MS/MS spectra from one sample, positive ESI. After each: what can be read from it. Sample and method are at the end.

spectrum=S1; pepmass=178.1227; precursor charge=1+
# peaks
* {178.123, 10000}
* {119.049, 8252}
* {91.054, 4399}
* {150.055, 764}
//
Composition C11H16NO+; not identified further. RT = 10.2 min.
Annotated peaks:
- 91.054: C7H7+ (C4H9NO lost)
- 119.049: C8H7O+ (C3H9N lost)
- 178.123: precursor
Ranked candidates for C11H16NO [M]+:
- [(E)-2-(4-hydroxyphenyl)ethenyl]-trimethylazanium, C[N+](C)(C)C=Cc1ccc(O)cc1 0.12
- trimethyl(phenacyl)azanium, C[N+](C)(C)CC(=O)c1ccccc1 0.10
- trimethyl-(4-methylbenzoyl)azanium, Cc1ccc(C(=O)[N+](C)(C)C)cc1 0.06
- (2-formylphenyl)methyl-trimethylazanium, C[N+](C)(C)Cc1ccccc1C=O 0.05
- not listed 0.67

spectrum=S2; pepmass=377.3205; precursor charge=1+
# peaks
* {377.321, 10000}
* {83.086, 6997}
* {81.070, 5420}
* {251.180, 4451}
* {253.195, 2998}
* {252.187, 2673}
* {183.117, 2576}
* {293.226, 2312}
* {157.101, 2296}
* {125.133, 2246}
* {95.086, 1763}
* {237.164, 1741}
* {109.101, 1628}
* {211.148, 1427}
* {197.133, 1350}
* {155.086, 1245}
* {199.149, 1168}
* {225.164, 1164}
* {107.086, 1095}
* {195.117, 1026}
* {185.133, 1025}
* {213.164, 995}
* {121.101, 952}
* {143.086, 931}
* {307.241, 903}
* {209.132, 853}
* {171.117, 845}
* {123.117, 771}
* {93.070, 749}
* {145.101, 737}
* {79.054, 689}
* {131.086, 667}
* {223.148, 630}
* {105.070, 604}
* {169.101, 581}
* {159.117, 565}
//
Composition C28H41+; not identified further. Class: Steroids and steroid derivatives. RT = 10.3 min.
Annotated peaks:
- 79.054: C6H7+
- 81.070: C6H9+
- 83.086: C6H11+
- 93.070: C7H9+
- 95.086: C7H11+
- 105.070: C8H9+
- 107.086: C8H11+
- 109.101: C8H13+
- 121.101: C9H13+
- 123.117: C9H15+
- 125.133: C9H17+
- 131.086: C10H11+
- 143.086: C11H11+
- 145.101: C11H13+
- 155.086: C12H11+
- 157.101: C12H13+
- 159.117: C12H15+
- 169.101: C13H13+
- 171.117: C13H15+
- 183.117: C14H15+ (C14H26 lost)
- 185.133: C14H17+ (C14H24 lost)
- 195.117: C15H15+ (C13H26 lost)
- 197.133: C15H17+ (C13H24 lost)
- 199.149: C15H19+ (C13H22 lost)
- 209.132: C16H17+ (C12H24 lost)
- 211.148: C16H19+ (C12H22 lost)
- 213.164: C16H21+ (C12H20 lost)
- 223.148: C17H19+ (C11H22 lost)
- 225.164: C17H21+ (C11H20 lost)
- 237.164: C18H21+ (C10H20 lost)
- 251.180: C19H23+ (C9H18 lost)
- 252.187: C19H24+•
- 253.195: C19H25+ (C9H16 lost)
- 293.226: C22H29+ (C6H12 lost)
- 307.241: C23H31+ (C5H10 lost)
- 377.321: precursor
Ranked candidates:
- CC(C)C(C)C=CC(C)C1CCC2C3=CC=C4C=CCCC4(C)C3=CCC21C as [M+H]+ 0.10
- 1alpha-hydroxyvitamin D2, C=C1C(=CC=C2CCCC3(C)C2CCC3C(C)C=CC(C)C(C)C)CC(O)CC1O as [M+H-2H2O]+ 0.03
- not listed 0.87

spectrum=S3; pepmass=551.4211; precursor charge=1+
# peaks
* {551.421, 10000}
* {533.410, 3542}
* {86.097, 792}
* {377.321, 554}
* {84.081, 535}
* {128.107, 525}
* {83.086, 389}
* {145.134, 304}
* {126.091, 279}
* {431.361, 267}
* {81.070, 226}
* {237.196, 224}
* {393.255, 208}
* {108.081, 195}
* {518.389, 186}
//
Best formula C35H54N2O3 as [M+H]+; not identified further. RT = 10.3 min.
Annotated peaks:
- 81.070: C6H9+
- 83.086: C6H11+
- 84.081: C5H10N+
- 86.097: C5H12N+
- 108.081: C7H10N+
- 126.091: C7H12NO+
- 128.107: C7H14NO+
- 145.134: C7H17N2O+
- 237.196: C14H25N2O+
- 377.321: C28H41+ (C7H14N2O3 lost)
- 393.255: C25H33N2O2+ (C10H22O lost)
- 533.410: C35H53N2O2+ (H2O lost)
- 551.421: precursor

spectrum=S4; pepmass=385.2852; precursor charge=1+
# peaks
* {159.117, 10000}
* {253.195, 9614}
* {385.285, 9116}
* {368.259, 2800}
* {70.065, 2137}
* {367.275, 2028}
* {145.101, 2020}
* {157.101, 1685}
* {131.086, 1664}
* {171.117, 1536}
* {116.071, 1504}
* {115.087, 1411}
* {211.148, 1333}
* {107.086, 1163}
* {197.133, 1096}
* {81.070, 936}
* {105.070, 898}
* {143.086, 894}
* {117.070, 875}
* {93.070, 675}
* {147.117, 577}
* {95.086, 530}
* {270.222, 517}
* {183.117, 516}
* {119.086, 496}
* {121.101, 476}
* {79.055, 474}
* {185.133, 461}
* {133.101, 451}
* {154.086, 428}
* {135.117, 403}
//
Composition C24H37N2O2+; not identified further. RT = 10.4 min.
Annotated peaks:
- 70.065: C4H8N+
- 79.055: C6H7+
- 81.070: C6H9+
- 93.070: C7H9+
- 95.086: C7H11+
- 105.070: C8H9+
- 107.086: C8H11+
- 115.087: C5H11N2O+
- 116.071: C5H10NO2+
- 117.070: C9H9+
- 119.086: C9H11+
- 121.101: C9H13+
- 131.086: C10H11+
- 133.101: C10H13+
- 135.117: C10H15+
- 143.086: C11H11+
- 145.101: C11H13+
- 147.117: C11H15+
- 154.086: C8H12NO2+
- 157.101: C12H13+
- 159.117: C12H15+
- 171.117: C13H15+
- 183.117: C14H15+
- 185.133: C14H17+
- 197.133: C15H17+ (C9H20N2O2 lost)
- 211.148: C16H19+ (C8H18N2O2 lost)
- 253.195: C19H25+ (C5H12N2O2 lost)
- 270.222: C19H28N+ (C5H9NO2 lost)
- 367.275: C24H35N2O+ (H2O lost)
- 368.259: C24H34NO2+ (NH3 lost)
- 385.285: precursor

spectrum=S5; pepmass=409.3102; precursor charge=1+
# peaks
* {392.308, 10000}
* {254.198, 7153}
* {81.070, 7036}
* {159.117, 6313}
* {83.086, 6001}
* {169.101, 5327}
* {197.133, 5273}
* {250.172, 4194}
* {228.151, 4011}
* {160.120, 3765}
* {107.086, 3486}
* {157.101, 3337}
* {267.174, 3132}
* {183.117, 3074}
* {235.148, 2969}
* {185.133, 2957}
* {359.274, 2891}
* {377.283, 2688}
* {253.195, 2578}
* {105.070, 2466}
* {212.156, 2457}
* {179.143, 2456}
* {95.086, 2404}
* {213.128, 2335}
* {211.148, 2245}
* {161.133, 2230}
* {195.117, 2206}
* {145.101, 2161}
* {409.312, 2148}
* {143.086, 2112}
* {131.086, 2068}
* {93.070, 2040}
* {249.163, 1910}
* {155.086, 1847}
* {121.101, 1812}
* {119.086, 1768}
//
Composition C28H41O2+; not identified further. RT = 10.4 min.
Annotated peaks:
- 81.070: C6H9+
- 83.086: C6H11+
- 93.070: C7H9+
- 95.086: C7H11+
- 105.070: C8H9+
- 107.086: C8H11+
- 119.086: C9H11+
- 121.101: C9H13+
- 131.086: C10H11+
- 143.086: C11H11+
- 145.101: C11H13+
- 155.086: C12H11+
- 157.101: C12H13+
- 159.117: C12H15+
- 161.133: C12H17+
- 169.101: C13H13+
- 179.143: C12H19O+
- 183.117: C14H15+
- 185.133: C14H17+
- 195.117: C15H15+
- 197.133: C15H17+
- 211.148: C16H19+ (C12H22O2 lost)
- 212.156: C16H20+•
- 213.128: C15H17O+ (C13H24O lost)
- 228.151: C16H20O+•
- 235.148: C18H19+ (C10H22O2 lost)
- 249.163: C19H21+ (C9H20O2 lost)
- 250.172: C19H22+•
- 253.195: C19H25+ (C9H16O2 lost)
- 267.174: C19H23O+ (C9H18O lost)
- 359.274: C27H35+ (CH6O2 lost)
- 377.283: C27H37O+ (CH4O lost)
- 392.308: C28H40O+•
- 409.312: precursor

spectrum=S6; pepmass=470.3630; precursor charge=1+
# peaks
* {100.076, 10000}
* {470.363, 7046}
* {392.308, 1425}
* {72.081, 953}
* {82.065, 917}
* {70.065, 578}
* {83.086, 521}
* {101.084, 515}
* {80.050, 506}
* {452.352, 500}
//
Composition C30H48NO3+; not identified further. RT = 10.4 min.
Annotated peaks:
- 70.065: C4H8N+
- 72.081: C4H10N+
- 80.050: C5H6N+
- 82.065: C5H8N+
- 83.086: C6H11+
- 100.076: C5H10NO+
- 392.308: C28H40O+•
- 452.352: C30H46NO2+ (H2O lost)
- 470.363: precursor

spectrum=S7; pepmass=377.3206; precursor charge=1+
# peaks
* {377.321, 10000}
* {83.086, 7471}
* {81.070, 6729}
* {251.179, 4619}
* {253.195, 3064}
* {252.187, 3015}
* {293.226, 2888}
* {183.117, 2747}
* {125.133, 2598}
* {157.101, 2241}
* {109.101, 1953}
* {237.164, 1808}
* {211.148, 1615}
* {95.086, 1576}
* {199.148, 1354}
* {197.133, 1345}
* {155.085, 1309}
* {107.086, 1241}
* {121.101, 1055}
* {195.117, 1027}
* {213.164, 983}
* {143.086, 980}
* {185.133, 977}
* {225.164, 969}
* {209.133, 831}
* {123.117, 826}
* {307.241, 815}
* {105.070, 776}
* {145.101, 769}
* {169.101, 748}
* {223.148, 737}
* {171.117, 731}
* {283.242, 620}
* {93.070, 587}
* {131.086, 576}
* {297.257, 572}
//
Composition C28H41+; not identified further. RT = 10.4 min.
Annotated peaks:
- 81.070: C6H9+
- 83.086: C6H11+
- 93.070: C7H9+
- 95.086: C7H11+
- 105.070: C8H9+
- 107.086: C8H11+
- 109.101: C8H13+
- 121.101: C9H13+
- 123.117: C9H15+
- 125.133: C9H17+
- 131.086: C10H11+
- 143.086: C11H11+
- 145.101: C11H13+
- 155.085: C12H11+
- 157.101: C12H13+
- 169.101: C13H13+
- 171.117: C13H15+
- 183.117: C14H15+ (C14H26 lost)
- 185.133: C14H17+ (C14H24 lost)
- 195.117: C15H15+ (C13H26 lost)
- 197.133: C15H17+ (C13H24 lost)
- 199.148: C15H19+ (C13H22 lost)
- 209.133: C16H17+ (C12H24 lost)
- 211.148: C16H19+ (C12H22 lost)
- 213.164: C16H21+ (C12H20 lost)
- 223.148: C17H19+ (C11H22 lost)
- 225.164: C17H21+ (C11H20 lost)
- 237.164: C18H21+ (C10H20 lost)
- 251.179: C19H23+ (C9H18 lost)
- 252.187: C19H24+•
- 253.195: C19H25+ (C9H16 lost)
- 283.242: C21H31+ (C7H10 lost)
- 293.226: C22H29+ (C6H12 lost)
- 297.257: C22H33+ (C6H8 lost)
- 307.241: C23H31+ (C5H10 lost)
- 377.321: precursor
Ranked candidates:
- CC(C)C(C)C=CC(C)C1CCC2C3=CC=C4C=CCCC4(C)C3=CCC21C as [M+H]+ 0.10
- 1alpha-hydroxyvitamin D2, C=C1C(=CC=C2CCCC3(C)C2CCC3C(C)C=CC(C)C(C)C)CC(O)CC1O as [M+H-2H2O]+ 0.03
- not listed 0.87

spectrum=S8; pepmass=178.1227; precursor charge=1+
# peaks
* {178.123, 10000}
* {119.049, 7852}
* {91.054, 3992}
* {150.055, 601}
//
Composition C11H16NO+; not identified further. RT = 10.4 min.
Annotated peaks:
- 91.054: C7H7+ (C4H9NO lost)
- 119.049: C8H7O+ (C3H9N lost)
- 178.123: precursor
Ranked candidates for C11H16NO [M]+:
- [(E)-2-(4-hydroxyphenyl)ethenyl]-trimethylazanium, C[N+](C)(C)C=Cc1ccc(O)cc1 0.12
- trimethyl(phenacyl)azanium, C[N+](C)(C)CC(=O)c1ccccc1 0.10
- trimethyl-(4-methylbenzoyl)azanium, Cc1ccc(C(=O)[N+](C)(C)C)cc1 0.06
- (2-formylphenyl)methyl-trimethylazanium, C[N+](C)(C)Cc1ccccc1C=O 0.05
- not listed 0.67

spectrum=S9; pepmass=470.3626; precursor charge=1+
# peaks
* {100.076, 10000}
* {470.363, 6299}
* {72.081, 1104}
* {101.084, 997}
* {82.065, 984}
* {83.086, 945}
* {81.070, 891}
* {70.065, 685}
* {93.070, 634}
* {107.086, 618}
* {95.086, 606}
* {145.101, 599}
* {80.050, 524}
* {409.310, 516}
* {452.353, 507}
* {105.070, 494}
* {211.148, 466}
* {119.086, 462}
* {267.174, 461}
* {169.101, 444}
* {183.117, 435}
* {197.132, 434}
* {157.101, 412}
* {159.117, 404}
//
Composition C30H48NO3+; not identified further. RT = 10.5 min.
Annotated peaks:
- 70.065: C4H8N+
- 72.081: C4H10N+
- 80.050: C5H6N+
- 81.070: C6H9+
- 82.065: C5H8N+
- 83.086: C6H11+
- 93.070: C7H9+
- 95.086: C7H11+
- 100.076: C5H10NO+
- 105.070: C8H9+
- 107.086: C8H11+
- 119.086: C9H11+
- 145.101: C11H13+
- 157.101: C12H13+
- 159.117: C12H15+
- 169.101: C13H13+
- 183.117: C14H15+
- 197.132: C15H17+
- 211.148: C16H19+
- 267.174: C19H23O+
- 409.310: C28H41O2+ (C2H7NO lost)
- 452.353: C30H46NO2+ (H2O lost)
- 470.363: precursor

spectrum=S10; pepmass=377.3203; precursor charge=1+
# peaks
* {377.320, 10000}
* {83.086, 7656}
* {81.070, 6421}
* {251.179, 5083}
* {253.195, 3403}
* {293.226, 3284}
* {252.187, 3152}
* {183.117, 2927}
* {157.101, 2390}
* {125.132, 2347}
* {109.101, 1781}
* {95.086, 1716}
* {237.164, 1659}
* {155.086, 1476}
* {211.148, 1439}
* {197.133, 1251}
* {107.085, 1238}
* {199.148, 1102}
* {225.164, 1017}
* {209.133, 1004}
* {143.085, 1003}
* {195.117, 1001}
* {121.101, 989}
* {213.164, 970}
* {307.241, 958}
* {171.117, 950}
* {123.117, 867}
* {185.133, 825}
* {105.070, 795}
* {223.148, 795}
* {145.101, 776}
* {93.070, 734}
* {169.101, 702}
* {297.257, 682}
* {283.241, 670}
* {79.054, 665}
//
Composition C28H41+; not identified further. Class: Steroids and steroid derivatives. RT = 10.6 min.
Annotated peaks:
- 79.054: C6H7+
- 81.070: C6H9+
- 83.086: C6H11+
- 93.070: C7H9+
- 95.086: C7H11+
- 105.070: C8H9+
- 107.085: C8H11+
- 109.101: C8H13+
- 121.101: C9H13+
- 123.117: C9H15+
- 125.132: C9H17+
- 143.085: C11H11+
- 145.101: C11H13+
- 155.086: C12H11+
- 157.101: C12H13+
- 169.101: C13H13+
- 171.117: C13H15+
- 183.117: C14H15+ (C14H26 lost)
- 185.133: C14H17+ (C14H24 lost)
- 195.117: C15H15+ (C13H26 lost)
- 197.133: C15H17+ (C13H24 lost)
- 199.148: C15H19+ (C13H22 lost)
- 209.133: C16H17+ (C12H24 lost)
- 211.148: C16H19+ (C12H22 lost)
- 213.164: C16H21+ (C12H20 lost)
- 223.148: C17H19+ (C11H22 lost)
- 225.164: C17H21+ (C11H20 lost)
- 237.164: C18H21+ (C10H20 lost)
- 251.179: C19H23+ (C9H18 lost)
- 252.187: C19H24+•
- 253.195: C19H25+ (C9H16 lost)
- 283.241: C21H31+ (C7H10 lost)
- 293.226: C22H29+ (C6H12 lost)
- 297.257: C22H33+ (C6H8 lost)
- 307.241: C23H31+ (C5H10 lost)
- 377.320: precursor
Ranked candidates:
- CC(C)C(C)C=CC(C)C1CCC2C3=CC=C4C=CCCC4(C)C3=CCC21C as [M+H]+ 0.10
- 1alpha-hydroxyvitamin D2, C=C1C(=CC=C2CCCC3(C)C2CCC3C(C)C=CC(C)C(C)C)CC(O)CC1O as [M+H-2H2O]+ 0.03
- not listed 0.87

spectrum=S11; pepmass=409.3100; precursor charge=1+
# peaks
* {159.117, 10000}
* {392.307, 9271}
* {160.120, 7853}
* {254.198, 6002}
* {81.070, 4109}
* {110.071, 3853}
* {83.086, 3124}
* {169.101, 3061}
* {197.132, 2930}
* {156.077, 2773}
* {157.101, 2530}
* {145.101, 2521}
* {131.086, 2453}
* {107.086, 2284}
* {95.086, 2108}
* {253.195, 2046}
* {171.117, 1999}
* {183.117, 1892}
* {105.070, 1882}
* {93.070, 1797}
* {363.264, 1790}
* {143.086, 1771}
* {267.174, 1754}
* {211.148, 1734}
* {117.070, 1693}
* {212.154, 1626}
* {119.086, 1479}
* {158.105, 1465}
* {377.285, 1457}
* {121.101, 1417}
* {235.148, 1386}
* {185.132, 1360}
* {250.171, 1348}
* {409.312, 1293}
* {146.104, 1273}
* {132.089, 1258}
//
Composition C28H41O2+; not identified further. RT = 10.6 min.
Annotated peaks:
- 81.070: C6H9+
- 83.086: C6H11+
- 93.070: C7H9+
- 95.086: C7H11+
- 105.070: C8H9+
- 107.086: C8H11+
- 117.070: C9H9+
- 119.086: C9H11+
- 121.101: C9H13+
- 131.086: C10H11+
- 143.086: C11H11+
- 145.101: C11H13+
- 157.101: C12H13+
- 159.117: C12H15+
- 169.101: C13H13+
- 171.117: C13H15+
- 183.117: C14H15+
- 185.132: C14H17+
- 197.132: C15H17+
- 211.148: C16H19+ (C12H22O2 lost)
- 235.148: C18H19+ (C10H22O2 lost)
- 250.171: C19H22+•
- 253.195: C19H25+ (C9H16O2 lost)
- 267.174: C19H23O+ (C9H18O lost)
- 377.285: C27H37O+ (CH4O lost)
- 392.307: C28H40O+•
- 409.312: precursor

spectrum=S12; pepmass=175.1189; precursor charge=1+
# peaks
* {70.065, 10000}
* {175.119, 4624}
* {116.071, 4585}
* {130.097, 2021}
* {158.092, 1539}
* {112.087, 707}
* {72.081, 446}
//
Composition C6H15N4O2+; not identified further. RT = 10.6 min.
Annotated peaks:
- 70.065: C4H8N+ (C2H7N3O2 lost)
- 72.081: C4H10N+ (C2H5N3O2 lost)
- 112.087: C5H10N3+ (CH5NO2 lost)
- 116.071: C5H10NO2+ (CH5N3 lost)
- 130.097: C5H12N3O+ (CH3NO lost)
- 158.092: C6H12N3O2+ (NH3 lost)
- 175.119: precursor

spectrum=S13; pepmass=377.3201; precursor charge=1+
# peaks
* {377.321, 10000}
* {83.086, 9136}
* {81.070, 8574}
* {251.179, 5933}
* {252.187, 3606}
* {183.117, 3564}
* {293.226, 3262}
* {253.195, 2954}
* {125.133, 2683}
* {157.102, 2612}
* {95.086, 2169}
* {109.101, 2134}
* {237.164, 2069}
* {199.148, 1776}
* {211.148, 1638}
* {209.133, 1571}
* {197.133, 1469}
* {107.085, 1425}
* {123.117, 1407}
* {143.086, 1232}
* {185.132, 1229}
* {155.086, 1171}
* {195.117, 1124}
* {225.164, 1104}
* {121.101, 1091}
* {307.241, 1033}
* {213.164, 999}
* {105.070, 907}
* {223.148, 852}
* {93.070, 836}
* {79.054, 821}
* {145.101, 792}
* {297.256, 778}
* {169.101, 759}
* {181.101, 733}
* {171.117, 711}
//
Composition C28H41+; not identified further. RT = 10.7 min.
Annotated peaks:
- 79.054: C6H7+
- 81.070: C6H9+
- 83.086: C6H11+
- 93.070: C7H9+
- 95.086: C7H11+
- 105.070: C8H9+
- 107.085: C8H11+
- 109.101: C8H13+
- 121.101: C9H13+
- 123.117: C9H15+
- 125.133: C9H17+
- 143.086: C11H11+
- 145.101: C11H13+
- 155.086: C12H11+
- 157.102: C12H13+
- 169.101: C13H13+
- 171.117: C13H15+
- 181.101: C14H13+ (C14H28 lost)
- 183.117: C14H15+ (C14H26 lost)
- 185.132: C14H17+ (C14H24 lost)
- 195.117: C15H15+ (C13H26 lost)
- 197.133: C15H17+ (C13H24 lost)
- 199.148: C15H19+ (C13H22 lost)
- 209.133: C16H17+ (C12H24 lost)
- 211.148: C16H19+ (C12H22 lost)
- 213.164: C16H21+ (C12H20 lost)
- 223.148: C17H19+ (C11H22 lost)
- 225.164: C17H21+ (C11H20 lost)
- 237.164: C18H21+ (C10H20 lost)
- 251.179: C19H23+ (C9H18 lost)
- 252.187: C19H24+•
- 253.195: C19H25+ (C9H16 lost)
- 293.226: C22H29+ (C6H12 lost)
- 307.241: C23H31+ (C5H10 lost)
- 377.321: precursor
Ranked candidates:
- CC(C)C(C)C=CC(C)C1CCC2C3=CC=C4C=CCCC4(C)C3=CCC21C as [M+H]+ 0.10
- 1alpha-hydroxyvitamin D2, C=C1C(=CC=C2CCCC3(C)C2CCC3C(C)C=CC(C)C(C)C)CC(O)CC1O as [M+H-2H2O]+ 0.03
- not listed 0.87

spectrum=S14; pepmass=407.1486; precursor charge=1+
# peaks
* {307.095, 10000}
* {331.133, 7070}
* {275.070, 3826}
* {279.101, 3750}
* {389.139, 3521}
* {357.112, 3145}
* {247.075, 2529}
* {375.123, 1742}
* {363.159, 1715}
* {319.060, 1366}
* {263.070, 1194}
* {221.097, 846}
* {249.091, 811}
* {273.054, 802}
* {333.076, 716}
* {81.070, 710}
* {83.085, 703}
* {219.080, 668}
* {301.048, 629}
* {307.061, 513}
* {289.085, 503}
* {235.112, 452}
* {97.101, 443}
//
Composition C24H23O6+; not identified further. RT = 10.8 min.
Annotated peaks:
- 81.070: C6H9+
- 83.085: C6H11+
- 97.101: C7H13+
- 219.080: C16H11O+ (C8H12O5 lost)
- 221.097: C16H13O+ (C8H10O5 lost)
- 235.112: C17H15O+ (C7H8O5 lost)
- 247.075: C17H11O2+ (C7H12O4 lost)
- 249.091: C17H13O2+ (C7H10O4 lost)
- 263.070: C17H11O3+ (C7H12O3 lost)
- 275.070: C18H11O3+ (C6H12O3 lost)
- 279.101: C18H15O3+ (C6H8O3 lost)
- 289.085: C19H13O3+ (C5H10O3 lost)
- 307.061: C18H11O5+ (C6H12O lost)
- 307.095: C19H15O4+ (C5H8O2 lost)
- 319.060: C19H11O5+ (C5H12O lost)
- 331.133: C22H19O3+ (C2H4O3 lost)
- 333.076: C20H13O5+ (C4H10O lost)
- 357.112: C23H17O4+ (CH6O2 lost)
- 363.159: C23H23O4+ (CO2 lost)
- 375.123: C23H19O5+ (CH4O lost)
- 389.139: C24H21O5+ (H2O lost)

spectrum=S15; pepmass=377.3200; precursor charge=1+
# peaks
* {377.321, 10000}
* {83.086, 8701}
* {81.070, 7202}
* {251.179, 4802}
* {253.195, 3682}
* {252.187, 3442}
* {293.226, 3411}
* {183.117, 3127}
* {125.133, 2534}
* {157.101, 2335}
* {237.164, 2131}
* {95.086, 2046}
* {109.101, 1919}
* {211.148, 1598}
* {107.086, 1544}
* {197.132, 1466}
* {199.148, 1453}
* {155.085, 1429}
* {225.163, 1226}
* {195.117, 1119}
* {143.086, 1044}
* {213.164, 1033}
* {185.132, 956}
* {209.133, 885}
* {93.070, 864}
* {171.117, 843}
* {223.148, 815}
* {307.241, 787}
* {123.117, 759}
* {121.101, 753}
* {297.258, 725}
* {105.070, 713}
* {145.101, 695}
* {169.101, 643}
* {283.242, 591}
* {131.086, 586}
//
Composition C28H41+; not identified further. RT = 10.9 min.
Annotated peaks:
- 81.070: C6H9+
- 83.086: C6H11+
- 93.070: C7H9+
- 95.086: C7H11+
- 105.070: C8H9+
- 107.086: C8H11+
- 109.101: C8H13+
- 121.101: C9H13+
- 123.117: C9H15+
- 125.133: C9H17+
- 131.086: C10H11+
- 143.086: C11H11+
- 145.101: C11H13+
- 155.085: C12H11+
- 157.101: C12H13+
- 169.101: C13H13+
- 171.117: C13H15+
- 183.117: C14H15+ (C14H26 lost)
- 185.132: C14H17+ (C14H24 lost)
- 195.117: C15H15+ (C13H26 lost)
- 197.132: C15H17+ (C13H24 lost)
- 199.148: C15H19+ (C13H22 lost)
- 209.133: C16H17+ (C12H24 lost)
- 211.148: C16H19+ (C12H22 lost)
- 213.164: C16H21+ (C12H20 lost)
- 223.148: C17H19+ (C11H22 lost)
- 225.163: C17H21+ (C11H20 lost)
- 237.164: C18H21+ (C10H20 lost)
- 251.179: C19H23+ (C9H18 lost)
- 252.187: C19H24+•
- 253.195: C19H25+ (C9H16 lost)
- 283.242: C21H31+ (C7H10 lost)
- 293.226: C22H29+ (C6H12 lost)
- 297.258: C22H33+ (C6H8 lost)
- 307.241: C23H31+ (C5H10 lost)
- 377.321: precursor
Ranked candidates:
- CC(C)C(C)C=CC(C)C1CCC2C3=CC=C4C=CCCC4(C)C3=CCC21C as [M+H]+ 0.10
- 1alpha-hydroxyvitamin D2, C=C1C(=CC=C2CCCC3(C)C2CCC3C(C)C=CC(C)C(C)C)CC(O)CC1O as [M+H-2H2O]+ 0.03
- not listed 0.87

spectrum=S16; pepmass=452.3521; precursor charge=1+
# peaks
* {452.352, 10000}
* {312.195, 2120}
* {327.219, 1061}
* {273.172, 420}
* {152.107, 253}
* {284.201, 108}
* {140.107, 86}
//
The ion is best explained as C30H46NO2+. RT = 10.9 min.
Annotated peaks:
- 140.107: C8H14NO+
- 152.107: C9H14NO+
- 273.172: C17H23NO2+•
- 284.201: C19H26NO+ (C11H20O lost)
- 312.195: C20H26NO2+ (C10H20 lost)
- 327.219: C21H29NO2+•
- 452.352: precursor

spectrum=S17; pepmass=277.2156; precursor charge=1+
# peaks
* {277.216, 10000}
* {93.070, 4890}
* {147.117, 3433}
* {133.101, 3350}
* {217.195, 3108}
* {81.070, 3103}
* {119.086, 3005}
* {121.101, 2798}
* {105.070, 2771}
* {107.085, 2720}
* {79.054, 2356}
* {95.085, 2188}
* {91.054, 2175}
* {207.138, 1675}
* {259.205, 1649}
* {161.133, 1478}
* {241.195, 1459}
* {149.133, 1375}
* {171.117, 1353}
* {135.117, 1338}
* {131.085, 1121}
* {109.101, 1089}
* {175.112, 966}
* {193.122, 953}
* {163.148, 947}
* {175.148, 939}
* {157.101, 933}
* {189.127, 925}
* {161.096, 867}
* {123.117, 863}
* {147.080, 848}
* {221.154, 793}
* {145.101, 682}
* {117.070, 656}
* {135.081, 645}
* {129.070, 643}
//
Composition C18H29O2+; not identified further. RT = 10.9 min.
Annotated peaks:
- 79.054: C6H7+ (C12H22O2 lost)
- 81.070: C6H9+ (C12H20O2 lost)
- 91.054: C7H7+ (C11H22O2 lost)
- 93.070: C7H9+ (C11H20O2 lost)
- 95.085: C7H11+ (C11H18O2 lost)
- 105.070: C8H9+ (C10H20O2 lost)
- 107.085: C8H11+ (C10H18O2 lost)
- 109.101: C8H13+ (C10H16O2 lost)
- 117.070: C9H9+ (C9H20O2 lost)
- 119.086: C9H11+ (C9H18O2 lost)
- 121.101: C9H13+ (C9H16O2 lost)
- 123.117: C9H15+ (C9H14O2 lost)
- 129.070: C10H9+ (C8H20O2 lost)
- 131.085: C10H11+ (C8H18O2 lost)
- 133.101: C10H13+ (C8H16O2 lost)
- 135.081: C9H11O+ (C9H18O lost)
- 135.117: C10H15+ (C8H14O2 lost)
- 145.101: C11H13+ (C7H16O2 lost)
- 147.080: C10H11O+ (C8H18O lost)
- 147.117: C11H15+ (C7H14O2 lost)
- 149.133: C11H17+ (C7H12O2 lost)
- 161.096: C11H13O+ (C7H16O lost)
- 161.133: C12H17+ (C6H12O2 lost)
- 163.148: C12H19+ (C6H10O2 lost)
- 175.112: C12H15O+ (C6H14O lost)
- 175.148: C13H19+ (C5H10O2 lost)
- 189.127: C13H17O+ (C5H12O lost)
- 193.122: C12H17O2+ (C6H12 lost)
- 207.138: C13H19O2+ (C5H10 lost)
- 217.195: C16H25+ (C2H4O2 lost)
- 221.154: C14H21O2+ (C4H8 lost)
- 241.195: C18H25+ (2 H2O lost)
- 259.205: C18H27O+ (H2O lost)
- 277.216: precursor

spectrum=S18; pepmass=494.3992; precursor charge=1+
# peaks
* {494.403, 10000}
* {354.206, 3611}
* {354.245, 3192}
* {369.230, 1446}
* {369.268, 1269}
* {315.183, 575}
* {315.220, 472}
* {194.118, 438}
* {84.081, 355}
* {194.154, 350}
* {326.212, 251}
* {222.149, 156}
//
No confident match or formula. RT = 11.0 min

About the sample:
Species: Ampelomyces
Acquired on: Q Exactive
Material: fungal Mycelia
Time: 1 month
Extract: methanol-water (1:1)
Method: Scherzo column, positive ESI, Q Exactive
Dataset: Tomato Endophyte Positive Mode
Keywords: Tomato, Endophyte
Repository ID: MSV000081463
